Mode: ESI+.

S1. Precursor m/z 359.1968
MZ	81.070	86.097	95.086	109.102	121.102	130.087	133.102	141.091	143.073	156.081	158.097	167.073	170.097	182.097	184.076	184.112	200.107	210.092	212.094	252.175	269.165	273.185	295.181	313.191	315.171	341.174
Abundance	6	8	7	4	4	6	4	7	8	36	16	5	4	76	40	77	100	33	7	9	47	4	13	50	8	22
ann	C6H9+	C5H12N+	C7H11+	C8H13+	C9H13+	C6H12NO2+	C10H13+	C8H13O2+	-	C11H10N+	C11H12N+	-	C12H12N+	C13H12N+	C12H10NO+	C13H14N+	C13H14NO+	C14H12NO+	-	C18H22N+	C17H21N2O+	C18H25O2+	C19H23N2O+	C19H25N2O2+	C18H23N2O3+	-
Result: Formula only (level 4): C20H26N2O4, [M+H]+. Retention time: 7.2 min.

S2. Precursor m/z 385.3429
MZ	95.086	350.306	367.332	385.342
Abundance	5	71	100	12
ann	C7H11+	C22H40NO2+	C22H43N2O2+	precursor
Result: C22H45N2O3+; most likely C22H44N2O3 as [M+H]+. No structure assigned. Confidence 0.97. Retention time: 7.2 min.

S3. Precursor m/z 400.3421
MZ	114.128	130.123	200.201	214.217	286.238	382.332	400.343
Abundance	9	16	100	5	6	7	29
ann	C7H16N+	C7H16NO+	C12H26NO+	C13H28NO+	C16H32NO3+	C23H44NO3+	precursor
Result: Composition C23H46NO4+; not identified further. Confidence 0.98. Retention time: 7.3 min.

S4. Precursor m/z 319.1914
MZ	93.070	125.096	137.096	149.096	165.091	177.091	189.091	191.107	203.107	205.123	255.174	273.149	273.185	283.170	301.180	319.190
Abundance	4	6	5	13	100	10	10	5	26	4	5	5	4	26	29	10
ann	C7H9+	C8H13O+	C9H13O+	C10H13O+	C10H13O2+	C11H13O2+	C12H13O2+	C12H15O2+	C13H15O2+	C13H17O2+	C18H23O+	C17H21O3+	C18H25O2+	C19H23O2+	C19H25O3+	precursor
Result: Composition C19H27O4+; not identified further. Confidence 1.00. Retention time: 7.3 min.

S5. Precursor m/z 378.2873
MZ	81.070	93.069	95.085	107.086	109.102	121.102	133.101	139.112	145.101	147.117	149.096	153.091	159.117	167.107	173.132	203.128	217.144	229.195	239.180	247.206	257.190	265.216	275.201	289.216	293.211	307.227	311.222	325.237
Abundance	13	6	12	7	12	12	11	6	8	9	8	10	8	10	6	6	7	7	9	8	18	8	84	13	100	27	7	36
ann	C6H9+	C7H9+	C7H11+	C8H11+	C8H13+	C9H13+	C10H13+	C9H15O+	C11H13+	C11H15+	C10H13O+	C9H13O2+	C12H15+	C10H15O2+	C13H17+	C10H19O4+	C11H21O4+	C17H25+	-	C17H27O+	-	C17H29O2+	C18H27O2+	C19H29O2+	C18H29O3+	C19H31O3+	C18H31O4+	C19H33O4+
Result: C19H40NO6+; most likely C19H36O6 as [M+NH4]+. No structure assigned. Class: Fatty Acyls. Confidence 0.98. Retention time: 7.3 min.

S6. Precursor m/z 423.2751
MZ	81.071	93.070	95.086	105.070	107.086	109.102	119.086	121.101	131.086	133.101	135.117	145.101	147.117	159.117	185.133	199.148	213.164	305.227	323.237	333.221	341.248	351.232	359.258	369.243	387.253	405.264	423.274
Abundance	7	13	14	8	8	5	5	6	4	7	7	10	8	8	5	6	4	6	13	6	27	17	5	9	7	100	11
ann	C6H9+	C7H9+	C7H11+	C8H9+	C8H11+	C8H13+	C9H11+	C9H13+	C10H11+	C10H13+	C10H15+	C11H13+	C11H15+	C12H15+	C14H17+	C15H19+	C16H21+	C23H29+	C23H31O+	C24H29O+	C23H33O2+	C24H31O2+	C23H35O3+	C24H33O3+	C24H35O4+	C24H37O5+	precursor
Result: C24H39O6+; most likely C24H38O6 as [M+H]+. No structure assigned. Confidence 0.94. Retention time: 7.2 min.

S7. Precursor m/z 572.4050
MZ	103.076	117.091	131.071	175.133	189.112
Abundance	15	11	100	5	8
ann	C5H11O2+	C6H13O2+	C6H11O3+	C9H19O3+	C9H17O4+
Result: C27H58NO11+; most likely C27H54O11 as [M+NH4]+. No structure assigned. Class: Organooxygen compounds. Confidence 0.98. Retention time: 7.3 min.
Structure candidates for C27H54O11 [M+NH4]+, most likely first: CC(O)COC(C)COC(C)COC(C)COC(C)COC(C)COC(C)COC(C)COC(C)C(=O)O (in silico) 0.21 | CC(O)COC(C)COC(C)COC(C)C(=O)OC(C)COC(C)COC(C)COC(C)COC(C)CO 0.06 | CC(O)COC(C)COC(C)COC(C)COC(C)COC(C)COC(C)COC(C)COCCC(=O)O 0.04 | something else 0.69

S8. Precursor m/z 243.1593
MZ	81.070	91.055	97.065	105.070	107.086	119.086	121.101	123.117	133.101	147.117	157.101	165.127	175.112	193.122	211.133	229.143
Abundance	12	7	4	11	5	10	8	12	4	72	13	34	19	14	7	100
ann	C6H9+	C7H7+	C6H9O+	C8H9+	C8H11+	C9H11+	C9H13+	C9H15+	C10H13+	C11H15+	C12H13+	C11H17O+	C12H15O+	C12H17O2+	C12H19O3+	C12H21O4+
Result: Composition C13H23O4+; not identified further. Confidence 1.00. Retention time: 7.3 min.

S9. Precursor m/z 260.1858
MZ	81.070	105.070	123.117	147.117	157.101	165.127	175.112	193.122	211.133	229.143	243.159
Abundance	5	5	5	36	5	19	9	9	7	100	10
ann	C6H9+	C8H9+	C9H15+	C11H15+	C12H13+	C11H17O+	C12H15O+	C12H17O2+	C12H19O3+	C12H21O4+	C13H23O4+
Result: Composition C13H26NO4+; not identified further. Confidence 1.00. Retention time: 7.3 min.

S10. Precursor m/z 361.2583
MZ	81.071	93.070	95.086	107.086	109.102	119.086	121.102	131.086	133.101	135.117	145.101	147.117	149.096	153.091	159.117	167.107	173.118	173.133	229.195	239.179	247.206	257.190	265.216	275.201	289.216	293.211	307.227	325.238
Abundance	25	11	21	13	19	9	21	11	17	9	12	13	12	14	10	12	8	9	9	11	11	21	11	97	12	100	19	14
ann	C6H9+	C7H9+	C7H11+	C8H11+	C8H13+	C9H11+	C9H13+	C10H11+	C10H13+	C10H15+	C11H13+	C11H15+	C10H13O+	C9H13O2+	C12H15+	C10H15O2+	C9H17O3+	C13H17+	C17H25+	-	C17H27O+	C18H25O+	C17H29O2+	C18H27O2+	C19H29O2+	C18H29O3+	C19H31O3+	C19H33O4+
Result: C19H37O6+; most likely C19H36O6 as [M+H]+. No structure assigned. Class: Fatty Acyls. Confidence 0.95. Retention time: 7.3 min.

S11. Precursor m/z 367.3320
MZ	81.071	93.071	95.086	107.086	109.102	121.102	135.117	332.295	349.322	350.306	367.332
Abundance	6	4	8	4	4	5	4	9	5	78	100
ann	C6H9+	C7H9+	C7H11+	C8H11+	C8H13+	C9H13+	C10H15+	C22H38NO+	C22H41N2O+	C22H40NO2+	precursor
Result: Composition C22H43N2O2+; not identified further. Confidence 0.99. Retention time: 7.2 min.

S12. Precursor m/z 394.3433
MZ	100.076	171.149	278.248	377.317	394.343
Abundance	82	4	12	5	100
ann	C5H10NO+	C9H19N2O+	C18H32NO+	C23H41N2O2+	precursor
Result: C23H44N3O2+; most likely C23H43N3O2 as [M+H]+. No structure assigned. Confidence 0.97. Retention time: 7.2 min.
Structure candidates for C23H43N3O2 [M+H]+, most likely first: CCCCCC=CCC=CCCCC(=O)NCCCCNCCCNC(C)=O (in silico) 0.15 | something else 0.85

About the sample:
Organism or sample type: Mus musculus
Instrument: Q Exactive
Study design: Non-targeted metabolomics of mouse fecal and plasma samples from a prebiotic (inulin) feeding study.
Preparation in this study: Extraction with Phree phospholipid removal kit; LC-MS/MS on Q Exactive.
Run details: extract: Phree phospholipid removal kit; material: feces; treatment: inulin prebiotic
Title: Plasma and Fecal Samples
